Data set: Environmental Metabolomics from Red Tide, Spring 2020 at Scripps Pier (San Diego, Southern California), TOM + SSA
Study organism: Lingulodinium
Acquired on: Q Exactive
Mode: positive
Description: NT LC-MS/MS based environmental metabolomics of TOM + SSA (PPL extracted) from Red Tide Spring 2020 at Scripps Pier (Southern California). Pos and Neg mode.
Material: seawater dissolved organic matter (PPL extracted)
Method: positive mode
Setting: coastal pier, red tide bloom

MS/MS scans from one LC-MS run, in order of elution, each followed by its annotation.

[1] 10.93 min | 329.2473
m/z=329.2475, I=100 [C22H33O2+ (precursor)] | m/z=311.2368, I=13 [C22H31O+] | m/z=175.1482, I=16 [C13H19+] | m/z=173.1325, I=13 [C13H17+] | m/z=161.1325, I=16 [C12H17+] | m/z=147.1168, I=15 [C11H15+] | m/z=145.1013, I=15 [C11H13+] | m/z=135.1169, I=13 [C10H15+] | m/z=133.1012, I=20 [C10H13+] | m/z=131.0857, I=18 [C10H11+] | m/z=121.1015, I=20 [C9H13+] | m/z=119.0858, I=18 [C9H11+] | m/z=107.0859, I=13 [C8H11+] | m/z=105.0703, I=14 [C8H9+] | m/z=95.0860, I=16 [C7H11+] | m/z=93.0704, I=20 [C7H9+] | m/z=91.0547, I=16 [C7H7+] | m/z=81.0705, I=18 [C6H9+]
Assignment: Ion formula C22H33O2+; adduct and structure open.

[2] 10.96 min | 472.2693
m/z=199.1693, I=15 [C12H23O2+] | m/z=111.1171, I=43 [C8H15+] | m/z=91.0547, I=100 [C7H7+]
Assignment: Ion formula C27H38NO6+; adduct and structure open. Class: Benzene and substituted derivatives.

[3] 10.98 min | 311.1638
m/z=311.1641, I=88 [C20H23O3+ (precursor)] | m/z=177.0547, I=12 [C10H9O3+] | m/z=161.0961, I=100 [C11H13O+] | m/z=135.0441, I=60 [C8H7O2+ methylenedioxybenzyl or methoxybenzoyl]
Assignment: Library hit: Avobenzone; C20H22O3; [M+H]+; COc1ccc(C(=O)CC(=O)c2ccc(C(C)(C)C)cc2)cc1. Belongs to Linear 1,3-diarylpropanoids.

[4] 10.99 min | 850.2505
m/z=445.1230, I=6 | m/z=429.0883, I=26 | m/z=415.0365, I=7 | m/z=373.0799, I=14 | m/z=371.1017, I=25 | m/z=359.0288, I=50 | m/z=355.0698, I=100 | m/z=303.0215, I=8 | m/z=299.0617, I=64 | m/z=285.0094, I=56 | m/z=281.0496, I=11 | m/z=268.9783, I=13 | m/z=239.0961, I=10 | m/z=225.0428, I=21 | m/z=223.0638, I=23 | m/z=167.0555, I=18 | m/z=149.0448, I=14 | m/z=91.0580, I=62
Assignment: No annotation.

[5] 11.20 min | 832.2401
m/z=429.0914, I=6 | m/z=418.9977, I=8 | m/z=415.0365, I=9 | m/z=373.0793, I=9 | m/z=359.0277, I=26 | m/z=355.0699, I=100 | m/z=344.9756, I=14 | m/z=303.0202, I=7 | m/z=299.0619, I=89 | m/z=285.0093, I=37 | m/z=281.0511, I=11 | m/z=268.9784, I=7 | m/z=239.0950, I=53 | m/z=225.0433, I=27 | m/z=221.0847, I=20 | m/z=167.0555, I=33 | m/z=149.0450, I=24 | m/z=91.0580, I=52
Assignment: Not annotated.

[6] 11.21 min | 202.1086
m/z=202.1088, I=35 [C10H12N5+ (precursor)] | m/z=179.0928, I=19 | m/z=175.0974, I=4 [C9H11N4+] | m/z=161.0822, I=100 [C8H9N4+] | m/z=134.0714, I=6 [C7H8N3+] | m/z=121.0638, I=6 | m/z=120.0559, I=20 [C6H6N3+] | m/z=93.0453, I=10 [C5H5N2+] | m/z=79.0297, I=9 [C4H3N2+]
Assignment: Ion formula C10H12N5+; adduct and structure open.

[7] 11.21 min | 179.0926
m/z=179.0930, I=22 [C8H11N4O+ (precursor)] | m/z=161.0825, I=4 [C8H9N4+] | m/z=137.0822, I=100 [C6H9N4+] | m/z=120.0557, I=5 [C6H6N3+] | m/z=96.0561, I=5 [C4H6N3+] | m/z=95.0609, I=21 [C5H7N2+]
Assignment: Ion formula C8H11N4O+; adduct and structure open.

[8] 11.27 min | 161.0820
m/z=161.0823, I=100 [C8H9N4+ (precursor)] | m/z=138.0664, I=17 | m/z=134.0714, I=14 [C7H8N3+] | m/z=121.0638, I=67 [C6H7N3+•] | m/z=120.0559, I=79 [C6H6N3+] | m/z=107.0606, I=3 [C6H7N2+] | m/z=93.0452, I=20 [C5H5N2+] | m/z=79.0297, I=15 [C4H3N2+]
Assignment: Ion formula C8H9N4+; adduct and structure open.

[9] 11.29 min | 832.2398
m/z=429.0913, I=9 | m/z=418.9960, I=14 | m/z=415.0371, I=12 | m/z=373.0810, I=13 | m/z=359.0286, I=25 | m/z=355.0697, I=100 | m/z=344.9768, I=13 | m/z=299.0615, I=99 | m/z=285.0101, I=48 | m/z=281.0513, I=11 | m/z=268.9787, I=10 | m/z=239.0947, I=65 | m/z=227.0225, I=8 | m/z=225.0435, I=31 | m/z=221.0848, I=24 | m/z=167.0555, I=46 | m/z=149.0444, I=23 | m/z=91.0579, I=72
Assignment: Not annotated.

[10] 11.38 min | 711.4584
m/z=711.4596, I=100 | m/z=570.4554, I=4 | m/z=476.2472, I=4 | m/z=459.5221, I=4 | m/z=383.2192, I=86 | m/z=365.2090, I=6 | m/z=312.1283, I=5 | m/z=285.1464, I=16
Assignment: Not annotated.

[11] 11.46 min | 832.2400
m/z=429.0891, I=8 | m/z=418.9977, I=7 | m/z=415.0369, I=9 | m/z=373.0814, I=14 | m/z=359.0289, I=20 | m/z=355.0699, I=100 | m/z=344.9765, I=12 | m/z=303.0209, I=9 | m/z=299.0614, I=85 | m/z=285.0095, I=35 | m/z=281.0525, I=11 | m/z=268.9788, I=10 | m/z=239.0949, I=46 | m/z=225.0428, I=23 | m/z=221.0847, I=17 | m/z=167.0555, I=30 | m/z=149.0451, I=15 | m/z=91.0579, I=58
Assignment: No confident match or formula.

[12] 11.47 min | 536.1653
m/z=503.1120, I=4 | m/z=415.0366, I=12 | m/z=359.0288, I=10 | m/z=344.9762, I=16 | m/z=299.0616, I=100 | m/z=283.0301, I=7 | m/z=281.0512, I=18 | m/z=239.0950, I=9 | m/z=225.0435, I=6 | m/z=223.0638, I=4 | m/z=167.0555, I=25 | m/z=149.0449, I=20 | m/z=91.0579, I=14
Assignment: No annotation.

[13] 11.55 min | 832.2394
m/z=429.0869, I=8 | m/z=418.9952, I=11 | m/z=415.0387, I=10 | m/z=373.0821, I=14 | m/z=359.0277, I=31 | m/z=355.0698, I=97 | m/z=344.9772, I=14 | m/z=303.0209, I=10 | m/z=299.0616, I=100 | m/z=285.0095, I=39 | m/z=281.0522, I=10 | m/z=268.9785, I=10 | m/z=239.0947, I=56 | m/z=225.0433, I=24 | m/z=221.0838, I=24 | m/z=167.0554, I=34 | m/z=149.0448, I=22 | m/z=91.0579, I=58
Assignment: Not annotated.

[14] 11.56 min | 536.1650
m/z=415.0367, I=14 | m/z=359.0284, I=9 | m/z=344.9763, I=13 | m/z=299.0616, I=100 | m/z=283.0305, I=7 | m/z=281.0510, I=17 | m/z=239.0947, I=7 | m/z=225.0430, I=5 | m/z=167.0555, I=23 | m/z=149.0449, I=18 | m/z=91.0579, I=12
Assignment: Not annotated.

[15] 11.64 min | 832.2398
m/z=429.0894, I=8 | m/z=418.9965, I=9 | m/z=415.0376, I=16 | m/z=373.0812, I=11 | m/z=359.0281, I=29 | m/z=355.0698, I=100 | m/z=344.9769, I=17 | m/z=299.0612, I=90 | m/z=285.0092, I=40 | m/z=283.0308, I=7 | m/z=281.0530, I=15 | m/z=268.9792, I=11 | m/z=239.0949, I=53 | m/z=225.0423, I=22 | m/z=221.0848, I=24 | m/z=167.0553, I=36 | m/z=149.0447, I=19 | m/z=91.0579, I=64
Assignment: Unknown.

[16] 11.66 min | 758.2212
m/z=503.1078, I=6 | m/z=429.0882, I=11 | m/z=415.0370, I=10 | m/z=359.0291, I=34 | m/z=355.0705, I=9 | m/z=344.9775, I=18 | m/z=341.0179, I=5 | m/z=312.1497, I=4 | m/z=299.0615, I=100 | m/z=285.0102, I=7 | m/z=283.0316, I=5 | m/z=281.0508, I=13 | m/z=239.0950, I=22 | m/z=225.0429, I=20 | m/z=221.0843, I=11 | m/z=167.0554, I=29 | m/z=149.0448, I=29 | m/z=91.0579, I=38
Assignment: No confident match or formula.

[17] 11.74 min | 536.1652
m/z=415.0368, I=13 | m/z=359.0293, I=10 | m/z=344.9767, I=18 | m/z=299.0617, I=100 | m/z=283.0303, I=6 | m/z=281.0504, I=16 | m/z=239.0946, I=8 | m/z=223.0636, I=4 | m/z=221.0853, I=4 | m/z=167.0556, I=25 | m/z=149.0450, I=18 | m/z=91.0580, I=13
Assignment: No annotation.

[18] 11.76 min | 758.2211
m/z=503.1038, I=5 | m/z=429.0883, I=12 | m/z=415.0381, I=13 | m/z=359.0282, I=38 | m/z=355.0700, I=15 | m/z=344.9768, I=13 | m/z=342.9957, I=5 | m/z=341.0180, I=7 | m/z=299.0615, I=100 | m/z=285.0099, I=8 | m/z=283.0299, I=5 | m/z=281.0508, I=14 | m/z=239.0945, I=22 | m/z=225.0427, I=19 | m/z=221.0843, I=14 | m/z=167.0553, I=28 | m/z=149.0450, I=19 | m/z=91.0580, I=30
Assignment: Unassigned.

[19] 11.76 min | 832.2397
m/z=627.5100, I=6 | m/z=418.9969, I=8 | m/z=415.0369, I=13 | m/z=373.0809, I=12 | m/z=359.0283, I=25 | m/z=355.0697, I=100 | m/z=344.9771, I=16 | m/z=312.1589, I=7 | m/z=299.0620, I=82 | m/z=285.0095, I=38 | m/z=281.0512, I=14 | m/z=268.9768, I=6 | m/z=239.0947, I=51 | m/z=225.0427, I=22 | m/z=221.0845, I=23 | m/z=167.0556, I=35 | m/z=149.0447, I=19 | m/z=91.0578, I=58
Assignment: Not annotated.

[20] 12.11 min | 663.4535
m/z=663.4498, I=7 [C42H64O4P+ (precursor)] | m/z=607.3909, I=25 [C38H56O4P+] | m/z=551.3284, I=48 [C34H48O4P+] | m/z=495.2662, I=100 [C30H40O4P+] | m/z=439.2033, I=59 [C26H32O4P+] | m/z=383.1412, I=31 [C22H24O4P+] | m/z=327.0778, I=21
Assignment: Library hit: Tris(2,4-di-tert-butylphenyl)phosphate; C42H63O4P; [M+H]+; CC(C)(C)c1ccc(OP(=O)(Oc2ccc(C(C)(C)C)cc2C(C)(C)C)Oc2ccc(C(C)(C)C)cc2C(C)(C)C)c(C(C)(C)C)c1. Compound class: Organic acids and derivatives > Organic phosphoric acids and derivatives.

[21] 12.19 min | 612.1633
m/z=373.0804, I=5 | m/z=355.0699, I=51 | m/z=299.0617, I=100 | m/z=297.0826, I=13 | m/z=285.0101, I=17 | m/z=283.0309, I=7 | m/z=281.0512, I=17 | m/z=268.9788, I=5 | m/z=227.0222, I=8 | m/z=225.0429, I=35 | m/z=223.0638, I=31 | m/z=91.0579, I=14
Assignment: No confident match or formula.

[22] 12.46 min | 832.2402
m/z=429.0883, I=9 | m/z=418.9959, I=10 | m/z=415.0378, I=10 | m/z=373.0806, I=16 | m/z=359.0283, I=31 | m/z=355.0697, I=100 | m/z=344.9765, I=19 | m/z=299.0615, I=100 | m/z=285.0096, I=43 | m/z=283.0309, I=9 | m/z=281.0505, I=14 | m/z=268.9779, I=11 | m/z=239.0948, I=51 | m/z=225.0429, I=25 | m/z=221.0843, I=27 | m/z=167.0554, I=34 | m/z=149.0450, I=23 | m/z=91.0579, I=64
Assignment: Unassigned.

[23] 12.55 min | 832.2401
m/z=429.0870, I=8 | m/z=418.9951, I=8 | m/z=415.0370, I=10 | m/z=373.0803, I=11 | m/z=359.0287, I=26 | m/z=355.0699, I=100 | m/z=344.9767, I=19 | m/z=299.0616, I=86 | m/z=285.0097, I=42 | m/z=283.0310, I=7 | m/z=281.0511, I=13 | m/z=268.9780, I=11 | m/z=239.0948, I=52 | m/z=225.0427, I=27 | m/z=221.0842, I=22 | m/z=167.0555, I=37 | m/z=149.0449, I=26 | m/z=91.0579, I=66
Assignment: Unassigned.

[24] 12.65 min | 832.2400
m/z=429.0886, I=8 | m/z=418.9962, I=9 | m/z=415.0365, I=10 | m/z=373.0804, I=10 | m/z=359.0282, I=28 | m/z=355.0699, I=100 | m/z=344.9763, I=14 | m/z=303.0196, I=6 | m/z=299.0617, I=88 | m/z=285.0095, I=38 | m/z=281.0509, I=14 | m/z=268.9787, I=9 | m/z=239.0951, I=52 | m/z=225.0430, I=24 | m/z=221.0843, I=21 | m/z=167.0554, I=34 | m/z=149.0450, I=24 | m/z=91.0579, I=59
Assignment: Not annotated.

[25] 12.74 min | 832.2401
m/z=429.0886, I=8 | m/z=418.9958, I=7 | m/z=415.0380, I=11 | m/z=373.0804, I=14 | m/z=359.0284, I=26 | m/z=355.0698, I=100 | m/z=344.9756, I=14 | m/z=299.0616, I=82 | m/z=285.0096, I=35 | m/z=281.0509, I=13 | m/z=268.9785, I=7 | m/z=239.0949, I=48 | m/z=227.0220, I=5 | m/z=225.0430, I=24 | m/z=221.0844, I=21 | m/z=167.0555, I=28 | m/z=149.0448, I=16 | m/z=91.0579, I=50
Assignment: Not annotated.

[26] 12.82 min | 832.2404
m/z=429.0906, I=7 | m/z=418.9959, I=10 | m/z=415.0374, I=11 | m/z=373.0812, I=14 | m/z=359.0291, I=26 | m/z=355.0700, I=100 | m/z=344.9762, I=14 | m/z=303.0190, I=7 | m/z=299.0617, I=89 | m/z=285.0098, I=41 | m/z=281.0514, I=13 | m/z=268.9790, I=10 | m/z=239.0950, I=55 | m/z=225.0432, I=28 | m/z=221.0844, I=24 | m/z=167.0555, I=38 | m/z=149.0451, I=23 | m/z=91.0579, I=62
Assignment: Not annotated.

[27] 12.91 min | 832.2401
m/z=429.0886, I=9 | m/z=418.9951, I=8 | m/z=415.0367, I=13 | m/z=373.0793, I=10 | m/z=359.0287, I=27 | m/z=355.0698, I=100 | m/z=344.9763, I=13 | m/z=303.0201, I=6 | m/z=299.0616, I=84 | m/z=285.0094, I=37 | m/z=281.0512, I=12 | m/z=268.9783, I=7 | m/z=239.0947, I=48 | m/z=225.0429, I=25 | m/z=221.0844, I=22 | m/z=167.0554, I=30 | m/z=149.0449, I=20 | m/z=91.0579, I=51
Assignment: Not annotated.

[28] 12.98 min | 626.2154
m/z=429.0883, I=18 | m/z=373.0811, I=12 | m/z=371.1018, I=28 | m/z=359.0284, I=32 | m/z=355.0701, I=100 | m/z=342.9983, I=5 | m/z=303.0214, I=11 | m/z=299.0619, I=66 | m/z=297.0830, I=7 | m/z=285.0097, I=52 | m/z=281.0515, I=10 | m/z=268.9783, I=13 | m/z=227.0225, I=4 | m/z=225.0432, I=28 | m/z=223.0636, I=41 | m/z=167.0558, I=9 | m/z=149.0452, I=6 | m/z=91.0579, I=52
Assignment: Not annotated.

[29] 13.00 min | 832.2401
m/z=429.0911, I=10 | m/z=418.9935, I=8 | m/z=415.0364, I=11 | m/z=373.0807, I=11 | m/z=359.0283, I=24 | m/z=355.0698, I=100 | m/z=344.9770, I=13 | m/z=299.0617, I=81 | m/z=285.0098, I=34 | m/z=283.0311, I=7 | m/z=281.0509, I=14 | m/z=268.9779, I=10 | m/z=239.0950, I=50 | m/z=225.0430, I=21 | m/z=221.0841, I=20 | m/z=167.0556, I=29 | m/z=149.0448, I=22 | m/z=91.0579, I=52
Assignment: Unknown.

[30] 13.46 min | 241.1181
m/z=241.1190, I=10 [C11H17N2O4+ (precursor)] | m/z=223.1315, I=7 | m/z=223.1079, I=100 [C11H15N2O3+] | m/z=211.1082, I=8 [C10H15N2O3+] | m/z=208.0841, I=31 [C10H12N2O3+•] | m/z=205.1229, I=7 | m/z=181.0979, I=10 [C9H13N2O2+] | m/z=176.0584, I=5 | m/z=166.0739, I=5 | m/z=163.0866, I=43 [C9H11N2O+] | m/z=151.0867, I=25 [C8H11N2O+] | m/z=149.0712, I=17 [C8H9N2O+] | m/z=136.0636, I=5 | m/z=125.0966, I=7 [C8H13O+] | m/z=121.1018, I=7 [C9H13+] | m/z=109.1017, I=4 [C8H13+] | m/z=107.0861, I=6 [C8H11+] | m/z=90.9772, I=5
Assignment: C11H17N2O4+; most likely C11H16N2O4 as [M+H]+. No structure assigned.

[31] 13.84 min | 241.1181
m/z=241.1195, I=8 [C11H17N2O4+ (precursor)] | m/z=223.1326, I=13 | m/z=223.1082, I=100 [C11H15N2O3+] | m/z=211.1075, I=10 [C10H15N2O3+] | m/z=208.0845, I=25 [C10H12N2O3+•] | m/z=205.1229, I=9 | m/z=181.0978, I=11 [C9H13N2O2+] | m/z=163.0867, I=39 [C9H11N2O+] | m/z=151.0867, I=23 [C8H11N2O+] | m/z=149.0708, I=19 [C8H9N2O+] | m/z=136.0631, I=5 | m/z=125.0964, I=6 [C8H13O+] | m/z=121.1012, I=7 [C9H13+] | m/z=119.0860, I=4 [C9H11+] | m/z=107.0859, I=9 [C8H11+] | m/z=95.0863, I=4 [C7H11+] | m/z=93.0706, I=5 [C7H9+]
Assignment: C11H17N2O4+; most likely C11H16N2O4 as [M+H]+. No structure assigned.
